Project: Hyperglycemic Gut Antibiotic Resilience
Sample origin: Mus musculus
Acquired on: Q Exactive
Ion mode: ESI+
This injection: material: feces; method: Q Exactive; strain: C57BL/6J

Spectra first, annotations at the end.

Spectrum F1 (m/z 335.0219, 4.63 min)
69.070[20] / 84.081[28] / 91.054[28] / 137.023[72] C7H5O3+ / 181.065[32] / 199.075[105] C13H11O2+ /
227.070[34] / 255.065[999] C15H11O4+ (loss of SO3) / 335.021[159] C15H11O7S+ precursor
Spectrum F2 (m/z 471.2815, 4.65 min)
69.070[52] C5H9+ / 70.065[34] / 86.096[999] C5H12N+ / 116.071[63] C5H10NO2+ / 225.123[112] C11H17N2O3+ / 229.154[21] /
243.134[165] C11H19N2O4+ / 328.222[37] / 356.218[49] C17H30N3O5+
Spectrum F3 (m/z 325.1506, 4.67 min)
70.065[614] C4H8N+ / 71.049[67] C4H7O+ / 116.071[197] C5H10NO2+ / 168.077[97] C7H10N3O2+ / 220.108[999] C11H14N3O2+ / 247.118[67] C12H15N4O2+ (loss of C2H6O3) /
248.102[67] C12H14N3O3+ (loss of C2H7NO2) / 265.129[136] C12H17N4O3+ (loss of C2H4O2) / 307.140[265] C14H19N4O4+ (loss of H2O) / 325.150[583] C14H21N4O5+ precursor
Spectrum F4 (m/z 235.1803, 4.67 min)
58.065[41] C3H8N+ / 59.049[33] / 86.096[999] C5H12N+ / 148.076[29] / 148.112[79] C10H14N+ (loss of C4H9NO) / 149.079[49] /
177.110[40] / 193.142[52] / 217.142[65] / 235.180[202] C14H23N2O+ precursor
Spectrum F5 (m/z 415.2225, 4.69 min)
72.081[999] C4H10N+ / 107.049[534] C7H7O+ / 137.060[799] C8H9O2+ / 149.060[152] C9H9O2+ / 179.071[124] C10H11O3+ / 220.133[569] C13H18NO2+ /
237.160[429] C13H21N2O2+ / 250.143[496] C14H20NO3+ / 267.170[348] C14H23N2O3+ / 415.222[555] C23H31N2O5+ precursor
Spectrum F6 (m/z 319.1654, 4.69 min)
106.065[147] C7H8N+ / 124.076[70] C7H10NO+ / 134.060[124] C8H8NO+ / 148.076[999] C9H10NO+ / 154.086[89] C8H12NO2+ / 166.086[802] C9H12NO2+ /
194.081[373] C10H12NO3+ / 273.159[239] C16H21N2O2+ (loss of CH2O2) / 301.154[200] C17H21N2O3+ (loss of H2O) / 319.165[71] C17H23N2O4+ precursor
Spectrum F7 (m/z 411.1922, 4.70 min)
84.081[114] C5H10N+ / 85.028[311] C4H5O2+ / 117.033[192] C8H5O+ / 119.049[109] C8H7O+ / 123.044[134] C7H7O2+ / 145.028[602] C9H5O2+ /
147.044[509] C9H7O2+ / 177.055[999] C10H9O3+ / 235.144[303] C13H19N2O2+ / 265.154[256] C14H21N2O3+
Spectrum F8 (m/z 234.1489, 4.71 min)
59.049[122] C3H7O+ / 137.083[54] C8H11NO+• / 148.076[257] C9H10NO+ (loss of C5H10O) / 150.091[77] C9H12NO+ (loss of C5H8O) / 176.107[136] C11H14NO+ (loss of C3H6O) / 188.107[105] C12H14NO+ (loss of C2H6O) /
192.138[215] C12H18NO+ (loss of C2H2O) / 201.115[58] C13H15NO+• / 216.138[239] C14H18NO+ (loss of H2O) / 234.149[999] C14H20NO2+ precursor

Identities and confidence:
F1 (335.0219): Likely formula C15H10O7S ([M+H]+, ion C15H11O7S+). Class: Isoflavonoids.
Ranked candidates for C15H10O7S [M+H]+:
  0.19 [3-(4-hydroxyphenyl)-4-oxochromen-7-yl] hydrogen sulfate, O=c1c(-c2ccc(O)cc2)coc2cc(OS(=O)(=O)O)ccc12
  0.12 Daidzein 4'-sulfate, O=c1c(-c2ccc(OS(=O)(=O)O)cc2)coc2cc(O)ccc12
  0.69 other
F2 (471.2815): Likely formula C22H38N4O7 ([M+H]+, ion C22H39N4O7+). (p = 0.98)
F3 (325.1506): Likely formula C14H20N4O5 ([M+H]+, ion C14H21N4O5+). (p = 0.98)
F4 (235.1803): Likely formula C14H22N2O ([M+H]+, ion C14H23N2O+). (p = 0.97).
Ranked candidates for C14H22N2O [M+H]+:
  0.21 N-(2,6-dimethylphenyl)-2-(propylamino)propanamide, CCCNC(C)C(=O)Nc1c(C)cccc1C
  0.79 other
F5 (415.2225): Likely formula C23H30N2O5 ([M+H]+, ion C23H31N2O5+).
Ranked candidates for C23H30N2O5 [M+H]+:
  0.21 COc1cc(CCC(=O)NCCCCNC(=O)CCc2ccc(O)cc2)ccc1O (in silico)
  0.79 other
F6 (319.1654): Likely formula C17H22N2O4 ([M+H]+, ion C17H23N2O4+). (p = 0.85)
F7 (411.1922): Likely formula C23H26N2O5 ([M+H]+, ion C23H27N2O5+).
Ranked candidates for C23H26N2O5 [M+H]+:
  0.46 COc1cc(C=CC(=O)NCCCCNC(=O)C=Cc2ccc(O)cc2)ccc1O
  0.07 Coumaroyl feruloylputrescine, COc1cc(C=CC(=O)N(CCCCN)C(=O)C=Cc2ccc(O)cc2)ccc1O
  0.47 other
F8 (234.1489): Composition C14H20NO2+; not identified further. (p = 0.97)
